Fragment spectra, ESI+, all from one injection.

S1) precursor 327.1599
55.0188:10[C3H3O+]  71.0498:3  98.9847:3  107.0498:9[C7H7O+]
135.0809:4  146.0727:2  147.0444:6[C9H7O2+]  153.0548:1
161.0970:1  163.0756:9[C10H11O2+]  164.0836:4  175.1121:19[C12H15O+]
179.0704:3  187.1120:2  221.0967:1  225.0554:1
235.0759:1  239.0701:3  239.1064:6[C16H15O2+ (C4H8O2 lost)]  249.0909:2
253.0857:3  255.1015:1  257.0812:100[C15H13O4+ (C5H10 lost)]  259.0596:5
263.1067:3  266.0943:3  267.1030:7[C17H15O3+ (C3H8O lost)]  271.0968:8[C16H15O4+ (C4H8 lost)]
277.0872:2  285.1125:16[C17H17O4+ (C3H6 lost)]  286.1212:31[C17H18O4+•]  291.1019:3
295.0975:2  295.1334:7[C19H19O3+ (CH4O lost)]  299.0919:1  309.1130:5
Annotation?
Ion formula C20H23O4+; adduct and structure open. Estimated probability 0.99. RT 1080 s.

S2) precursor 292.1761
60.0565:12  95.0862:33[C7H11+]  123.0812:6[C8H11O+]  155.1069:32[C9H15O2+]
169.0862:29  173.1179:1  183.1021:4  201.1125:31[C10H17O4+ (C3H9NO2 lost)]
215.1283:100[C11H19O4+ (C2H7NO2 lost)]
Which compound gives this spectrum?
Likely formula C13H22O6 ([M+NH4]+, ion C13H26NO6+). Estimated probability 0.93. RT 1062 s.
Structure candidates for C13H22O6 [M+NH4]+, most likely first: 2,2-bis(acetyloxymethyl)pentyl acetate, CCCC(COC(C)=O)(COC(C)=O)COC(C)=O: 0.10 | CCCCC(OC(C)=O)C(COC(C)=O)OC(C)=O (in silico): 0.09 | (3,5-diacetyloxy-2,4-dimethylpentyl) acetate, CC(=O)OCC(C)C(OC(C)=O)C(C)COC(C)=O: 0.03 | 4,5-diacetyloxyheptan-3-yl acetate, CCC(OC(C)=O)C(OC(C)=O)C(CC)OC(C)=O: 0.03 | not listed: 0.75

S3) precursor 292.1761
67.0550:4  95.0862:100[C7H11+]  155.1070:17[C9H15O2+]  215.1283:38[C11H19O4+ (C2H7NO2 lost)]
Which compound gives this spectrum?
Likely formula C13H22O6 ([M+NH4]+, ion C13H26NO6+). Estimated probability 1.00. RT 1087 s.

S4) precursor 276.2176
67.0551:6[C5H7+]  89.0604:57  99.9873:1  107.0707:3
109.1018:5[C8H13+]  113.0966:3  133.0863:21  151.0968:100[C6H15O4+]
152.9470:4  159.0446:1  160.0478:4  170.9580:5
Annotation?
Best ion formula, uncertain: C14H30NO4+. Estimated probability 0.83. RT 1137 s.

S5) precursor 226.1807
67.0550:4[C5H7+]  69.0707:4[C5H9+]  81.0706:12[C6H9+]  83.0863:12[C6H11+]
84.9605:5  93.0706:4[C7H9+]  95.0862:10[C7H11+]  97.0655:4[C6H9O+]
97.1018:8[C7H13+]  100.0763:3[C5H10NO+]  107.0861:9[C8H11+]  109.1015:3[C8H13+]
111.0809:5[C7H11O+]  114.9568:7  115.9646:5  116.9721:3
117.9803:19  121.1017:8[C9H13+]  124.1126:4[C8H14N+]  138.1277:3[C9H16N+ (C4H8O2 lost)]
139.9880:3  140.9960:8  143.9593:11  143.9971:7
161.9699:40  162.0075:8  163.1485:22[C12H19+ (CH5NO2 lost)]  173.1328:7[C13H17+ (2 H2O + NH3 lost)]
179.9803:5  180.1751:46[C12H22N+ (CH2O2 lost)]  181.1591:8[C12H21O+ (CH3NO lost)]  184.9858:6
190.1592:3[C13H20N+ (2 H2O lost)]  198.1858:8[C12H24NO+ (CO lost)]  208.1699:8[C13H22NO+ (H2O lost)]  226.1805:100[C13H24NO2+ (precursor)]
Identity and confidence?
Ion formula C13H24NO2+; adduct and structure open. Estimated probability 1.00. RT 1061 s.
Structure candidates, most likely first: 13-amino-13-oxotridecanoic acid, NC(=O)CCCCCCCCCCCC(=O)O as [M+H-H2O]+ (in silico): 0.09 | azacyclotetradecane-2,14-dione, O=C1CCCCCCCCCCCC(=O)N1 as [M+H]+: 0.05 | not listed: 0.86

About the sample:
Species: Piper betle
Mass spectrometer: Q Exactive
Material: leaf
Study: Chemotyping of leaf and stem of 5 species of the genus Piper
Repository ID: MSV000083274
